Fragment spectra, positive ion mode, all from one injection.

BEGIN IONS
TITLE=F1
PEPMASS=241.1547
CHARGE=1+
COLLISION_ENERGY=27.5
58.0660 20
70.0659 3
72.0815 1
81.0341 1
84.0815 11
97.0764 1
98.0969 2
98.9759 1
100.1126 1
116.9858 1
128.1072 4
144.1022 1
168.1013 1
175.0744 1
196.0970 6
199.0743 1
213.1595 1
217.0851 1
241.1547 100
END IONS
The ion is C12H21N2O3+. Likely class: Carboxylic acids and derivatives. (p = 1.00).
Peaks:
- m/z 58.0660 C3H8N+
- m/z 70.0659 C4H8N+
- m/z 72.0815 C4H10N+
- m/z 81.0341 C5H5O+
- m/z 84.0815 C5H10N+
- m/z 98.0969 C6H12N+
- m/z 128.1072 C7H14NO+
- m/z 144.1022 C7H14NO2+ loss of C5H7NO
- m/z 168.1013 C9H14NO2+ loss of C3H7NO
- m/z 196.0970 C10H14NO3+ loss of C2H7N
- m/z 241.1547 precursor
Chance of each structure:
- N,N-dimethyl-prolyl-proline, C[N+]1(C)CCCC1C(=O)N1CCCC1C(=O)O as [M]+: 30%
- CN(C)CCC=CC(=O)N1CCCC1C(=O)O as [M+H]+ (in silico): 3%
- none of these: 67%

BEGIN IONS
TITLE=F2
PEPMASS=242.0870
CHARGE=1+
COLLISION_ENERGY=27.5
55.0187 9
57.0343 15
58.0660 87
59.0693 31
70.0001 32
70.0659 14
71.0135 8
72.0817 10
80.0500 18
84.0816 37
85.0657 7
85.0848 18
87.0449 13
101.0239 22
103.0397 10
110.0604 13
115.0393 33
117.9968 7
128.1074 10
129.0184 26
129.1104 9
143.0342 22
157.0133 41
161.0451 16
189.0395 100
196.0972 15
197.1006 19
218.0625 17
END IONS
The ion is C7H16NO8+. (p = 1.00).
Peaks:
- m/z 55.0187 C3H3O+
- m/z 57.0343 C3H5O+
- m/z 71.0135 C3H3O2+
- m/z 85.0657 C5H9O+
- m/z 87.0449 C4H7O2+
- m/z 101.0239 C4H5O3+
- m/z 103.0397 C4H7O3+
- m/z 115.0393 C5H7O3+
- m/z 129.0184 C5H5O4+
- m/z 143.0342 C6H7O4+ loss of CH9NO4
- m/z 157.0133 C6H5O5+ loss of CH11NO3
- m/z 161.0451 C6H9O5+ loss of CH7NO3
- m/z 189.0395 C7H9O6+ loss of 2 H2O + NH3

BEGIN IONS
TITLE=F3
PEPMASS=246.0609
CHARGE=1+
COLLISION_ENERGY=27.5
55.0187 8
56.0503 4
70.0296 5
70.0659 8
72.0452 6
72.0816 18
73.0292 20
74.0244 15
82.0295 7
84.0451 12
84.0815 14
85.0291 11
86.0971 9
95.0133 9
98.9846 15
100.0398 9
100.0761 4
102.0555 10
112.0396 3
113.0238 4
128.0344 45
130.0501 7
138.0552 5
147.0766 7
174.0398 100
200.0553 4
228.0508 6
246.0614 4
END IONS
The ion is C9H12NO7+. (p = 0.99).
Peaks:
- m/z 55.0187 C3H3O+
- m/z 70.0296 C3H4NO+
- m/z 70.0659 C4H8N+
- m/z 72.0452 C3H6NO+
- m/z 73.0292 C3H5O2+
- m/z 74.0244 C2H4NO2+
- m/z 82.0295 C4H4NO+
- m/z 84.0451 C4H6NO+
- m/z 84.0815 C5H10N+
- m/z 85.0291 C4H5O2+
- m/z 95.0133 C5H3O2+
- m/z 100.0398 C4H6NO2+
- m/z 102.0555 C4H8NO2+
- m/z 128.0344 C5H6NO3+
- m/z 130.0501 C5H8NO3+
- m/z 138.0552 C7H8NO2+
- m/z 174.0398 C6H8NO5+ loss of C3H4O2
- m/z 228.0508 C9H10NO6+ loss of H2O
- m/z 246.0614 precursor

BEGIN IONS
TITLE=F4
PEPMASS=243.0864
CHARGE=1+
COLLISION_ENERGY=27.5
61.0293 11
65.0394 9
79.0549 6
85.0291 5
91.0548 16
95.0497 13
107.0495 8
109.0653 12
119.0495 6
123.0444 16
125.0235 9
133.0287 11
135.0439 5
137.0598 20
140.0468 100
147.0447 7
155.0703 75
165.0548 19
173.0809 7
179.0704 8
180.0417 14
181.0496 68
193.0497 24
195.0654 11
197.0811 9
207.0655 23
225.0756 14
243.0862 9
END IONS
Likely formula C11H14O6 ([M+H]+, ion C11H15O6+). (p = 0.98).
Peaks:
- m/z 61.0293 C2H5O2+
- m/z 65.0394 C5H5+
- m/z 79.0549 C6H7+
- m/z 85.0291 C4H5O2+
- m/z 91.0548 C7H7+
- m/z 95.0497 C6H7O+
- m/z 107.0495 C7H7O+
- m/z 109.0653 C7H9O+
- m/z 119.0495 C8H7O+
- m/z 123.0444 C7H7O2+
- m/z 125.0235 C6H5O3+
- m/z 133.0287 C8H5O2+
- m/z 135.0439 C8H7O2+
- m/z 137.0598 C8H9O2+
- m/z 140.0468 C7H8O3+•
- m/z 147.0447 C9H7O2+ loss of C2H8O4
- m/z 155.0703 C8H11O3+ loss of C3H4O3
- m/z 165.0548 C9H9O3+ loss of C2H6O3
- m/z 173.0809 C8H13O4+ loss of C3H2O2
- m/z 179.0704 C10H11O3+ loss of CH2O2 + H2O
- m/z 180.0417 C9H8O4+•
- m/z 181.0496 C9H9O4+ loss of C2H6O2
- m/z 193.0497 C10H9O4+ loss of CH6O2
- m/z 195.0654 C10H11O4+ loss of CH4O2
- m/z 197.0811 C10H13O4+ loss of CH2O2
- m/z 207.0655 C11H11O4+ loss of 2 H2O
- m/z 225.0756 C11H13O5+ loss of H2O
- m/z 243.0862 precursor
Chance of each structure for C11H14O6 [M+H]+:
- 2,3-dihydroxy-1-(4-hydroxy-3,5-dimethoxyphenyl)propan-1-one, COc1cc(C(=O)C(O)CO)cc(OC)c1O: 48%
- methyl 2-hydroxy-2-(4-hydroxy-3,5-dimethoxyphenyl)acetate, COC(=O)C(O)c1cc(OC)c(O)c(OC)c1: 4%
- none of these: 48%

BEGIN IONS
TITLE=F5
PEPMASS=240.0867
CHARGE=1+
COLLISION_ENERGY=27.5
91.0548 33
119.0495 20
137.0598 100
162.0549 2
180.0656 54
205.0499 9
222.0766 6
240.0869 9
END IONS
Likely formula C11H13NO5 ([M+H]+, ion C11H14NO5+). Likely class: Phenols. (p = 0.99).
Peaks:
- m/z 91.0548 C7H7+
- m/z 119.0495 C8H7O+
- m/z 137.0598 C8H9O2+
- m/z 180.0656 C9H10NO3+ loss of C2H4O2
- m/z 205.0499 C11H9O4+ loss of H2O + NH3
- m/z 222.0766 C11H12NO4+ loss of H2O
- m/z 240.0869 precursor
Chance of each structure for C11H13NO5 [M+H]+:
- O=C(O)CC(=O)NCCc1ccc(O)c(O)c1 (in silico): 20%
- O=C(CO)C(=O)NCCc1ccc(O)c(O)c1 (in silico): 3%
- none of these: 77%

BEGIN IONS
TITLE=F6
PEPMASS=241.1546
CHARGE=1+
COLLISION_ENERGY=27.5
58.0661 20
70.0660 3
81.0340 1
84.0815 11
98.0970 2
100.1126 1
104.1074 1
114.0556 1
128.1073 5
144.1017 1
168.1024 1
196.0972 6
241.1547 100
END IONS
The ion is C12H21N2O3+. Likely class: Carboxylic acids and derivatives. (p = 1.00).
Peaks:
- m/z 58.0661 C3H8N+
- m/z 70.0660 C4H8N+
- m/z 84.0815 C5H10N+
- m/z 98.0970 C6H12N+
- m/z 104.1074 C5H14NO+
- m/z 128.1073 C7H14NO+
- m/z 144.1017 C7H14NO2+ loss of C5H7NO
- m/z 196.0972 C10H14NO3+ loss of C2H7N
- m/z 241.1547 precursor
Chance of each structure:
- N,N-dimethyl-prolyl-proline, C[N+]1(C)CCCC1C(=O)N1CCCC1C(=O)O as [M]+: 30%
- CN(C)CCC=CC(=O)N1CCCC1C(=O)O as [M+H]+ (in silico): 3%
- none of these: 67%

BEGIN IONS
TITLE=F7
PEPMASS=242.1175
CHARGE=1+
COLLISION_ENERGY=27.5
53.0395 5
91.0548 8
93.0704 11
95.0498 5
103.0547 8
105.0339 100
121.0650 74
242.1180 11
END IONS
The ion is C15H16NO2+. Likely class: Phenols. (p = 1.00).
Peaks:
- m/z 53.0395 C4H5+
- m/z 91.0548 C7H7+
- m/z 93.0704 C7H9+
- m/z 95.0498 C6H7O+
- m/z 103.0547 C8H7+
- m/z 105.0339 C7H5O+
- m/z 121.0650 C8H9O+
- m/z 242.1180 precursor

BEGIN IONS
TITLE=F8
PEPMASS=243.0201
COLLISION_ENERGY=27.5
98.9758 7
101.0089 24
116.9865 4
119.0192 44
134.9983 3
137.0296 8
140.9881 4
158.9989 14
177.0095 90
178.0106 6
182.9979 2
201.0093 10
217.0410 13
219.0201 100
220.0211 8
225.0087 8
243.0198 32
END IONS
No annotation.

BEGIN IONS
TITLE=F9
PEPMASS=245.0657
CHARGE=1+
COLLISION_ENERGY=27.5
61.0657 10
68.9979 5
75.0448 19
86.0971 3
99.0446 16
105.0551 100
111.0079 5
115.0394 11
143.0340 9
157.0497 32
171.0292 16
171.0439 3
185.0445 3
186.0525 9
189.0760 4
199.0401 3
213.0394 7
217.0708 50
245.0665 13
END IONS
The ion is C10H13O7+. (p = 0.94).
Peaks:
- m/z 61.0657 C3H9O+
- m/z 68.9979 C3HO2+
- m/z 75.0448 C3H7O2+
- m/z 99.0446 C5H7O2+
- m/z 105.0551 C4H9O3+
- m/z 111.0079 C5H3O3+
- m/z 115.0394 C5H7O3+
- m/z 143.0340 C6H7O4+
- m/z 157.0497 C7H9O4+ loss of C3H4O3
- m/z 171.0292 C7H7O5+ loss of C3H6O2
- m/z 189.0760 C8H13O5+ loss of C2O2
- m/z 213.0394 C9H9O6+ loss of CH4O
- m/z 217.0708 C9H13O6+ loss of CO
- m/z 245.0665 precursor

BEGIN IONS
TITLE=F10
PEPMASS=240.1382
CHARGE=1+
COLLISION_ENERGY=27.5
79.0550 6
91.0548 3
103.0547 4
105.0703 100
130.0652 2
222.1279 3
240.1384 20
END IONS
The ion is C16H18NO+. (p = 0.99).
Peaks:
- m/z 79.0550 C6H7+
- m/z 103.0547 C8H7+
- m/z 105.0703 C8H9+
- m/z 240.1384 precursor

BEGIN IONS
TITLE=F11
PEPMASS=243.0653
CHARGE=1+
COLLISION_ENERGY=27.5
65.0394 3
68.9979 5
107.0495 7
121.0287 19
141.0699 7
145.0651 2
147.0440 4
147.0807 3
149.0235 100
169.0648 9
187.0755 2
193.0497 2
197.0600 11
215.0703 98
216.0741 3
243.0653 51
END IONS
Likely formula C14H10O4 ([M+H]+, ion C14H11O4+). (p = 0.86).
Peaks:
- m/z 68.9979 C3HO2+
- m/z 107.0495 C7H7O+
- m/z 121.0287 C7H5O2+
- m/z 141.0699 C11H9+
- m/z 147.0440 C9H7O2+ loss of C5H4O2
- m/z 149.0235 C8H5O3+ loss of C6H6O
- m/z 169.0648 C12H9O+ loss of C2H2O3
- m/z 197.0600 C13H9O2+ loss of CH2O2
- m/z 215.0703 C13H11O3+ loss of CO
- m/z 243.0653 precursor
Chance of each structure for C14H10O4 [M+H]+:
- 6-hydroxy-3-(4-hydroxyphenyl)-3H-1-benzofuran-2-one, O=C1Oc2cc(O)ccc2C1c1ccc(O)cc1: 22%
- none of these: 78%

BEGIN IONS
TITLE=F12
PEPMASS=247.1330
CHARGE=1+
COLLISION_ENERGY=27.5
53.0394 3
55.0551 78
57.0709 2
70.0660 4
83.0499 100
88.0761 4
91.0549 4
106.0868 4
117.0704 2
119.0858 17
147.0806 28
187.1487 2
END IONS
The ion is C15H19O3+. (p = 1.00).
Peaks:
- m/z 55.0551 C4H7+
- m/z 83.0499 C5H7O+
- m/z 91.0549 C7H7+
- m/z 119.0858 C9H11+
- m/z 147.0806 C10H11O+
Chance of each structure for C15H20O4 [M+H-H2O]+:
- CC=C(C)C(=O)OCC(C)(O)c1ccc(C)cc1O: 10%
- none of these: 90%

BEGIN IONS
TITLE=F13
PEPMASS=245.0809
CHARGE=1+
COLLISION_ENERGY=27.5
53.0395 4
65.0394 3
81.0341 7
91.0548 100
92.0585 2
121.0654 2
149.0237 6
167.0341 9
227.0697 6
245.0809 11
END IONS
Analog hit: 2',4',6'-Trihydroxydihydrochalcone | O=C(CCc1ccccc1)c1c(O)cc(O)cc1O | [M+H]+ | delta -14.0157 | -CH2. (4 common, 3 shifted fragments) That gives C14H12O4 ([M+H]+). Treat the relationship as a lead only. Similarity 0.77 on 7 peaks.
Peaks:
- m/z 65.0394 C5H5+
- m/z 81.0341 C5H5O+
- m/z 91.0548 C7H7+
- m/z 149.0237 C8H5O3+ loss of C6H8O
- m/z 167.0341 C8H7O4+ loss of C6H6
- m/z 227.0697 C14H11O3+ loss of H2O
- m/z 245.0809 precursor

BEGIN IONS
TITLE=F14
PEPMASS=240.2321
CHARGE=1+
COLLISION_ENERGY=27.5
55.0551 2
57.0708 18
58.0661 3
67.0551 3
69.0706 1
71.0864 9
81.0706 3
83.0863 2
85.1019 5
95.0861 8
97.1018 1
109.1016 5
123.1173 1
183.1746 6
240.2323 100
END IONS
The ion is C15H30NO+. (p = 1.00).
Peaks:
- m/z 55.0551 C4H7+
- m/z 57.0708 C4H9+
- m/z 58.0661 C3H8N+
- m/z 67.0551 C5H7+
- m/z 71.0864 C5H11+
- m/z 81.0706 C6H9+
- m/z 83.0863 C6H11+
- m/z 85.1019 C6H13+
- m/z 95.0861 C7H11+
- m/z 97.1018 C7H13+
- m/z 109.1016 C8H13+
- m/z 123.1173 C9H15+
- m/z 183.1746 C12H23O+ loss of C3H7N
- m/z 240.2323 precursor
Chance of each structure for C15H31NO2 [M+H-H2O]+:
- Lauric isopropanolamide, CCCCCCCCCCCC(=O)NCC(C)O: 15%
- N-(3-hydroxypropyl)dodecanamide, CCCCCCCCCCCC(=O)NCCCO: 8%
- none of these: 77%

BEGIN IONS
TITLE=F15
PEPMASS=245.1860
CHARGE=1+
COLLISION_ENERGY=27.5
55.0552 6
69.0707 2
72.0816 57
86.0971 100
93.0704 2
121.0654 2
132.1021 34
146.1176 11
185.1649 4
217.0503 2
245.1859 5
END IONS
Likely formula C12H24N2O3 ([M+H]+, ion C12H25N2O3+). (p = 0.97).
Peaks:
- m/z 55.0552 C4H7+
- m/z 72.0816 C4H10N+
- m/z 86.0971 C5H12N+
- m/z 132.1021 C6H14NO2+
- m/z 146.1176 C7H16NO2+ loss of C5H9NO
- m/z 185.1649 C10H21N2O+ loss of C2H4O2
- m/z 245.1859 precursor

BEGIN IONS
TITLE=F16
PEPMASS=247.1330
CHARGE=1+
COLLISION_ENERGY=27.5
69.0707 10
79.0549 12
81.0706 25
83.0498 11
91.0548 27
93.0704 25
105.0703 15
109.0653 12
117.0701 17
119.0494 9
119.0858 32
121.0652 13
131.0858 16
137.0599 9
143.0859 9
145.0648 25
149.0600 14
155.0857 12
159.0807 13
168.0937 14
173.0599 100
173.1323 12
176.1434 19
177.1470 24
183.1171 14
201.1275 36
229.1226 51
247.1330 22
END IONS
The ion is C15H19O3+. (p = 1.00).
Peaks:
- m/z 69.0707 C5H9+
- m/z 79.0549 C6H7+
- m/z 81.0706 C6H9+
- m/z 83.0498 C5H7O+
- m/z 91.0548 C7H7+
- m/z 93.0704 C7H9+
- m/z 105.0703 C8H9+
- m/z 109.0653 C7H9O+
- m/z 117.0701 C9H9+
- m/z 119.0494 C8H7O+
- m/z 119.0858 C9H11+
- m/z 121.0652 C8H9O+
- m/z 131.0858 C10H11+
- m/z 137.0599 C8H9O2+
- m/z 143.0859 C11H11+
- m/z 145.0648 C10H9O+
- m/z 149.0600 C9H9O2+ loss of C6H10O
- m/z 155.0857 C12H11+ loss of C3H8O3
- m/z 159.0807 C11H11O+ loss of C4H8O2
- m/z 168.0937 C13H12+•
- m/z 173.0599 C11H9O2+ loss of C4H10O
- m/z 173.1323 C13H17+ loss of C2H2O3
- m/z 183.1171 C14H15+ loss of CH2O2 + H2O
- m/z 201.1275 C14H17O+ loss of CH2O2
- m/z 229.1226 C15H17O2+ loss of H2O
- m/z 247.1330 precursor

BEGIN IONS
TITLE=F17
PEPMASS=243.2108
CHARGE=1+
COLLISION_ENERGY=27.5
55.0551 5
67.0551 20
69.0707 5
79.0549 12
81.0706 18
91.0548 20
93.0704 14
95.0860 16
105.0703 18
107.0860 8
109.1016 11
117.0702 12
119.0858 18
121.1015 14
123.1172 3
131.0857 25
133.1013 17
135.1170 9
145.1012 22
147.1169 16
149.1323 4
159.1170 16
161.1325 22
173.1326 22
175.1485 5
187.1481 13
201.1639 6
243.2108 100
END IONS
The ion is C18H27+. (p = 1.00).
Peaks:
- m/z 55.0551 C4H7+
- m/z 67.0551 C5H7+
- m/z 69.0707 C5H9+
- m/z 79.0549 C6H7+
- m/z 81.0706 C6H9+
- m/z 91.0548 C7H7+
- m/z 93.0704 C7H9+
- m/z 95.0860 C7H11+
- m/z 105.0703 C8H9+
- m/z 107.0860 C8H11+
- m/z 109.1016 C8H13+
- m/z 117.0702 C9H9+
- m/z 119.0858 C9H11+
- m/z 121.1015 C9H13+
- m/z 123.1172 C9H15+
- m/z 131.0857 C10H11+
- m/z 133.1013 C10H13+
- m/z 135.1170 C10H15+
- m/z 145.1012 C11H13+ loss of C7H14
- m/z 147.1169 C11H15+ loss of C7H12
- m/z 149.1323 C11H17+ loss of C7H10
- m/z 159.1170 C12H15+ loss of C6H12
- m/z 161.1325 C12H17+ loss of C6H10
- m/z 173.1326 C13H17+ loss of C5H10
- m/z 175.1485 C13H19+ loss of C5H8
- m/z 187.1481 C14H19+ loss of C4H8
- m/z 201.1639 C15H21+ loss of C3H6
- m/z 243.2108 precursor

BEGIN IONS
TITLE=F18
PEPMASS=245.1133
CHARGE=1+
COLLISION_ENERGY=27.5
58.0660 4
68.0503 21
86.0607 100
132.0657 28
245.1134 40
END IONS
Likely formula C10H16N2O5 ([M+H]+, ion C10H17N2O5+). (p = 1.00).
Peaks:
- m/z 68.0503 C4H6N+
- m/z 86.0607 C4H8NO+
- m/z 132.0657 C5H10NO3+
- m/z 245.1134 precursor
Chance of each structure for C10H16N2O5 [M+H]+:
- HPHP dipeptide, O=C(O)C1CC(O)CN1C(=O)C1CC(O)CN1: 32%
- O=C(OC(=O)C1CC(O)CN1)C1CC(O)CN1: 7%
- O=C(OC1CCNC1C(=O)O)C1NCCC1O: 7%
- O=C(OC1CCNC1C(=O)O)C1CC(O)CN1: 6%
- none of these: 48%

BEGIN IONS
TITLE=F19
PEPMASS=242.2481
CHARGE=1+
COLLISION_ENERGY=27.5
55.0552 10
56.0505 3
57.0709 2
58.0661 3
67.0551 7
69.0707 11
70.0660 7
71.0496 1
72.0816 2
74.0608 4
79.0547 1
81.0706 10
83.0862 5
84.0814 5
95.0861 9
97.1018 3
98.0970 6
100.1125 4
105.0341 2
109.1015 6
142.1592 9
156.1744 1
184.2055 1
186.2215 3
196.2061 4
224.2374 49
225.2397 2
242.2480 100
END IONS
Likely formula C15H31NO ([M+H]+, ion C15H32NO+). (p = 0.92).
Peaks:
- m/z 55.0552 C4H7+
- m/z 56.0505 C3H6N+
- m/z 57.0709 C4H9+
- m/z 58.0661 C3H8N+
- m/z 67.0551 C5H7+
- m/z 69.0707 C5H9+
- m/z 70.0660 C4H8N+
- m/z 72.0816 C4H10N+
- m/z 74.0608 C3H8NO+
- m/z 81.0706 C6H9+
- m/z 83.0862 C6H11+
- m/z 84.0814 C5H10N+
- m/z 95.0861 C7H11+
- m/z 97.1018 C7H13+
- m/z 98.0970 C6H12N+
- m/z 100.1125 C6H14N+
- m/z 109.1015 C8H13+
- m/z 142.1592 C9H20N+
- m/z 186.2215 C12H28N+ loss of C3H4O
- m/z 196.2061 C13H26N+ loss of C2H6O
- m/z 224.2374 C15H30N+ loss of H2O
- m/z 242.2480 precursor
Chance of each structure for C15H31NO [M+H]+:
- CCCCCCCCCCC=CCC(O)CN (in silico): 13%
- none of these: 87%

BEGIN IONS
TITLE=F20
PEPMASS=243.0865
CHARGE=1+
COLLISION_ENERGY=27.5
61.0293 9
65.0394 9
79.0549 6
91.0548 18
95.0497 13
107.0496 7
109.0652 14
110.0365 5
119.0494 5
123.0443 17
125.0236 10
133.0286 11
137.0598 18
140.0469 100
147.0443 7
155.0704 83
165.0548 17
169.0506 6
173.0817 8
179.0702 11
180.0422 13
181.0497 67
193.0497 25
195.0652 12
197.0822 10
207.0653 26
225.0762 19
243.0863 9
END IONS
Likely formula C11H14O6 ([M+H]+, ion C11H15O6+). (p = 0.98).
Peaks:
- m/z 61.0293 C2H5O2+
- m/z 65.0394 C5H5+
- m/z 79.0549 C6H7+
- m/z 91.0548 C7H7+
- m/z 95.0497 C6H7O+
- m/z 107.0496 C7H7O+
- m/z 109.0652 C7H9O+
- m/z 119.0494 C8H7O+
- m/z 123.0443 C7H7O2+
- m/z 125.0236 C6H5O3+
- m/z 133.0286 C8H5O2+
- m/z 137.0598 C8H9O2+
- m/z 140.0469 C7H8O3+•
- m/z 147.0443 C9H7O2+ loss of C2H8O4
- m/z 155.0704 C8H11O3+ loss of C3H4O3
- m/z 165.0548 C9H9O3+ loss of C2H6O3
- m/z 169.0506 C8H9O4+ loss of C3H6O2
- m/z 173.0817 C8H13O4+ loss of C3H2O2
- m/z 179.0702 C10H11O3+ loss of CH2O2 + H2O
- m/z 180.0422 C9H8O4+•
- m/z 181.0497 C9H9O4+ loss of C2H6O2
- m/z 193.0497 C10H9O4+ loss of CH6O2
- m/z 195.0652 C10H11O4+ loss of CH4O2
- m/z 207.0653 C11H11O4+ loss of 2 H2O
- m/z 225.0762 C11H13O5+ loss of H2O
- m/z 243.0863 precursor
Chance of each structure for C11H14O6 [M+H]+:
- 2,3-dihydroxy-1-(4-hydroxy-3,5-dimethoxyphenyl)propan-1-one, COc1cc(C(=O)C(O)CO)cc(OC)c1O: 48%
- methyl 2-hydroxy-2-(4-hydroxy-3,5-dimethoxyphenyl)acetate, COC(=O)C(O)c1cc(OC)c(O)c(OC)c1: 4%
- none of these: 48%

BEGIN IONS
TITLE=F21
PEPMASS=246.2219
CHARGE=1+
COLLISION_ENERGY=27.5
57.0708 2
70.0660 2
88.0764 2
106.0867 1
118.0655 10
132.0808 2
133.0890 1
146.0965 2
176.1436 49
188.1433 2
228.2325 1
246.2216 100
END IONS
The ion is C17H28N+. (p = 0.99).
Peaks:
- m/z 70.0660 C4H8N+
- m/z 118.0655 C8H8N+
- m/z 176.1436 C12H18N+ loss of C5H10
- m/z 246.2216 precursor

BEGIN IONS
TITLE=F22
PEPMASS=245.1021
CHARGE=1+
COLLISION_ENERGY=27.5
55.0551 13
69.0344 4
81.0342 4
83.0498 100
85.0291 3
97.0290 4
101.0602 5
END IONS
The ion is C11H17O6+. (p = 1.00).
Peaks:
- m/z 55.0551 C4H7+
- m/z 81.0342 C5H5O+
- m/z 83.0498 C5H7O+
- m/z 101.0602 C5H9O2+

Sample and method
Species named by the depositors: Persicaria chinensis
Acquired on: Q Exactive
Data set: Reference metabolome of Persicaria chinensis, several tissues, redundant spectra removed
